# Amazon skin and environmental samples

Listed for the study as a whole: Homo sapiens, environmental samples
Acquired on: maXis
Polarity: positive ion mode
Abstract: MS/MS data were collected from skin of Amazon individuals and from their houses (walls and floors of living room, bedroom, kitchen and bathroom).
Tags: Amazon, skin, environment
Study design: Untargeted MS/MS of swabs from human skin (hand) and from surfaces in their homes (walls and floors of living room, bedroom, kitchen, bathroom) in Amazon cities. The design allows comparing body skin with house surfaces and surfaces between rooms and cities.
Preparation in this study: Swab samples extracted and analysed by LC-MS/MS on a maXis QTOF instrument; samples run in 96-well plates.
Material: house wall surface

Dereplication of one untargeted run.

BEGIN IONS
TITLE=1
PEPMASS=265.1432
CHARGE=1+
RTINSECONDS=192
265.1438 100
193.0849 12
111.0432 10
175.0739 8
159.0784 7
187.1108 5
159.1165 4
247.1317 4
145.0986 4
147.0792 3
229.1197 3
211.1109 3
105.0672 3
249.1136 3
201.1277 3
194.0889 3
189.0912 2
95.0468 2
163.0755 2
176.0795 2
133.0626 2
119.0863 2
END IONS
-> Ion formula C15H21O4+; adduct and structure open.
Peak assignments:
265.1438 precursor
249.1136 C14H17O4+ (CH4 lost)
247.1317 C15H19O3+ (H2O lost)
211.1109 C15H15O+ (3 H2O lost)
201.1277 C14H17O+ (CH2O2 + H2O lost)
193.0849 C11H13O3+ (C4H8O lost)
189.0912 C12H13O2+ (C3H8O2 lost)
187.1108 C13H15O+ (C2H6O3 lost)
163.0755 C10H11O2+
159.1165 C12H15+
119.0863 C9H11+
111.0432 C6H7O2+

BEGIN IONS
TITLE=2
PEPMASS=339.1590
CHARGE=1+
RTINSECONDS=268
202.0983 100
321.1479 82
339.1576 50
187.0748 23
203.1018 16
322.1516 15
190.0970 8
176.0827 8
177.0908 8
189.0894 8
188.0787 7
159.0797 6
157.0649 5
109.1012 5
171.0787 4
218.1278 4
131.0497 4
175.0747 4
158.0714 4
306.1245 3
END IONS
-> Ion formula C21H23O4+; adduct and structure open.
Peak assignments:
339.1576 precursor
321.1479 C21H21O3+ (H2O lost)
202.0983 C13H14O2+•
187.0748 C12H11O2+
177.0908 C11H13O2+
159.0797 C11H11O+
157.0649 C11H9O+
109.1012 C8H13+

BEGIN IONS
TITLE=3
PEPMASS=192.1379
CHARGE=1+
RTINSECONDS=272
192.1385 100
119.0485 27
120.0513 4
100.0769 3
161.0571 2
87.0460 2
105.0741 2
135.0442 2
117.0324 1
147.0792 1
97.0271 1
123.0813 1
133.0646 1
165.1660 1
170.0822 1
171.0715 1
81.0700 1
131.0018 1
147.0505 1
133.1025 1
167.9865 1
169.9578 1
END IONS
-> Ion formula C12H18NO+; adduct and structure open. Class: Benzene and substituted derivatives.
Peak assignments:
192.1385 precursor
133.0646 C9H9O+ (C3H9N lost)
123.0813 C8H11O+ (C4H7N lost)
119.0485 C8H7O+ (C4H11N lost)
81.0700 C6H9+

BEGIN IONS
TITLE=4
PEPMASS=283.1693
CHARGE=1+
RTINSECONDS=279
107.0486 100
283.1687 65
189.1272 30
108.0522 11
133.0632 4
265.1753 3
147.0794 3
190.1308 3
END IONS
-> Ion formula C19H23O2+; adduct and structure open.
Possible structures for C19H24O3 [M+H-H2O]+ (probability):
Centrolobol, Oc1ccc(CCCCC(O)CCc2ccc(O)cc2)cc1 10%
other 90%
Peak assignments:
283.1687 precursor
189.1272 C13H17O+ (C6H6O lost)
107.0486 C7H7O+

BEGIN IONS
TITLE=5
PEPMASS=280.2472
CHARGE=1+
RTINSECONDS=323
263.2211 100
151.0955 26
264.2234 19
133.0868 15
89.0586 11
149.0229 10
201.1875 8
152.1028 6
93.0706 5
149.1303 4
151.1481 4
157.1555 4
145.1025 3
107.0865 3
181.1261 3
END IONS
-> C14H34NO4+; most likely C14H30O4 as [M+NH4]+. No structure assigned. Class: Organooxygen compounds.
Possible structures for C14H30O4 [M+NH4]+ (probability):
2-[2-(2-octoxyethoxy)ethoxy]ethanol, CCCCCCCCOCCOCCOCCO 18%
2-[2-[2-(6-methylheptoxy)ethoxy]ethoxy]ethanol, CC(C)CCCCCOCCOCCOCCO 5%
2-[2-[2-(5-methylheptoxy)ethoxy]ethoxy]ethanol, CCC(C)CCCCOCCOCCOCCO 4%
other 73%
Peak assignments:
263.2211 C14H31O4+ (NH3 lost)
151.0955 C6H15O4+
93.0706 C7H9+
